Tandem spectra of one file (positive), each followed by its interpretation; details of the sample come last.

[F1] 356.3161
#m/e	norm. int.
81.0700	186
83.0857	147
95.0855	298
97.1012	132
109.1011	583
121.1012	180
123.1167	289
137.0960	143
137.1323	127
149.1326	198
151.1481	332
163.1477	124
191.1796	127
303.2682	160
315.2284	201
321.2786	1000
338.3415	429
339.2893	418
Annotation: Likely formula C21H38O3 ([M+NH4]+, ion C21H42NO3+). Retention time: 648 s.

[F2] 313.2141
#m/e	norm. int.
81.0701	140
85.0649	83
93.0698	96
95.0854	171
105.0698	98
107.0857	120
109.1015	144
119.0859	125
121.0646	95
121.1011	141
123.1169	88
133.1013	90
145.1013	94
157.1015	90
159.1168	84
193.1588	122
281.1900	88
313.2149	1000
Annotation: The ion is C19H30NaO2+. Another ion of the same compound would help confirm this. Retention time: 648 s.

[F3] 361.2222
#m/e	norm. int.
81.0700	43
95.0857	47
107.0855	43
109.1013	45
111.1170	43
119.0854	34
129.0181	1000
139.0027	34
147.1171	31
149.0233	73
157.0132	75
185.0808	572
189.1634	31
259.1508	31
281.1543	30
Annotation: [M+H]+ of C18H32O7: Tributyl citrate, CCCCOC(=O)CC(O)(CC(=O)OCCCC)C(=O)OCCCC, or an isomer much like it. Class: Carboxylic acids and derivatives. Retention time: 649 s.
Ranked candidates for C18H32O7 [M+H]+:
0.29 Tributyl citrate, CCCCOC(=O)CC(O)(CC(=O)OCCCC)C(=O)OCCCC
0.04 tris(2-methylpropyl) 2-hydroxypropane-1,2,3-tricarboxylate, CC(C)COC(=O)CC(O)(CC(=O)OCC(C)C)C(=O)OCC(C)C
0.67 not listed

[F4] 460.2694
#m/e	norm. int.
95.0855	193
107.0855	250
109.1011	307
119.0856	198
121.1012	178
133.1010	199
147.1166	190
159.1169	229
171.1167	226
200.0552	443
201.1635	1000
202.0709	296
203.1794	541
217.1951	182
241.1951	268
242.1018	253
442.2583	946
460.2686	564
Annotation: The ion is C26H38NO6+. Retention time: 650 s.

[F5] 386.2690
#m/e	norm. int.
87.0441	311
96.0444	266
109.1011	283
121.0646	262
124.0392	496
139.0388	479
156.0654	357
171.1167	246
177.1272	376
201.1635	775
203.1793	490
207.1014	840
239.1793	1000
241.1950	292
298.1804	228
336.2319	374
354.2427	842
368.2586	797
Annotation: The ion is C24H36NO3+. Retention time: 652 s.
Ranked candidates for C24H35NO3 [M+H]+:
0.17 Ascosalipyrrolidinone B, CC=C(C)C1C(C)=CC2CC(C)CC(C)C2C1C(=O)C1=CC(C)(OC)NC1=O
0.04 CC=C(C)C1C(C)=CC2(C)CC(C)CCC2C1C(=O)C1=CC(C)(OC)NC1=O (in silico)
0.79 not listed

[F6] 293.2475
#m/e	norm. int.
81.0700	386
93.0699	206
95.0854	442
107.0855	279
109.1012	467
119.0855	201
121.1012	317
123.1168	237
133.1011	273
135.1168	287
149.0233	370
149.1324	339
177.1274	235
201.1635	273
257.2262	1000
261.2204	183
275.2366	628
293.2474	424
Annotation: Likely formula C19H32O2 ([M+H]+, ion C19H33O2+). Retention time: 653 s.

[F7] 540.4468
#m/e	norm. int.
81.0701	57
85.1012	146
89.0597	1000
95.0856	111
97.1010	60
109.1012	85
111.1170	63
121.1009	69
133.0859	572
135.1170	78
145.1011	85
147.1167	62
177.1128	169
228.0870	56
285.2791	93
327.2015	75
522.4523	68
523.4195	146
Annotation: Likely formula C28H58O8 ([M+NH4]+, ion C28H62NO8+). Class: Organooxygen compounds. Retention time: 681 s.
Ranked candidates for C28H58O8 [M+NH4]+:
0.52 CCCCCCCCCCCCCCOCCOCCOCCOCCOCCOCCOCCO
0.48 not listed

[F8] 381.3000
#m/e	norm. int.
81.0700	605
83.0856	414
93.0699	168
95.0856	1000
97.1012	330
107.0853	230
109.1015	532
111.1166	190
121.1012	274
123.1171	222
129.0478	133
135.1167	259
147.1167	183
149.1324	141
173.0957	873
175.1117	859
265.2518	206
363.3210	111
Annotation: The ion is C23H41O4+. Retention time: 682 s.

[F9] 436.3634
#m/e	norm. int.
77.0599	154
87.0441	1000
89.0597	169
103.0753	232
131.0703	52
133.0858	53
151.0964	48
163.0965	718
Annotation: Ion formula probably C23H50NO6+. Retention time: 688 s.

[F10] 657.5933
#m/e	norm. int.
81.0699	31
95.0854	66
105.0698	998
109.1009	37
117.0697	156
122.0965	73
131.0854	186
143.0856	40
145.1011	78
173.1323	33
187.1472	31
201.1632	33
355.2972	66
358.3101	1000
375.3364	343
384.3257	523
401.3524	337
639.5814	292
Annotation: Ion formula probably C42H77N2O3+. Retention time: 708 s.

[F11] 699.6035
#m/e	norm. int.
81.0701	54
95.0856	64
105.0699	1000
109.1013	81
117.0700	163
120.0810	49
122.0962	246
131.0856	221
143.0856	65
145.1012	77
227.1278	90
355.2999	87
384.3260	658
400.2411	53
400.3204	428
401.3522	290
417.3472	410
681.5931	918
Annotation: Ion formula probably C44H79N2O4+. Retention time: 725 s.
Ranked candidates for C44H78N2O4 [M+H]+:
0.15 CCCCCCC(O)CC=CCCCCCCCC(=O)NCc1cccc(CNC(=O)CCCCCCCCCCC(O)CCCCCC)c1 (in silico)
0.85 not listed

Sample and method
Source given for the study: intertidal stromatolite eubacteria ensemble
Instrument: Q Exactive
Setting: stromatolite barrage pool
Method: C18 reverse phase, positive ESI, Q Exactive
Site: S4
Material: pool water (dissolved organic matter)
Extract: methanol (100%)
Title: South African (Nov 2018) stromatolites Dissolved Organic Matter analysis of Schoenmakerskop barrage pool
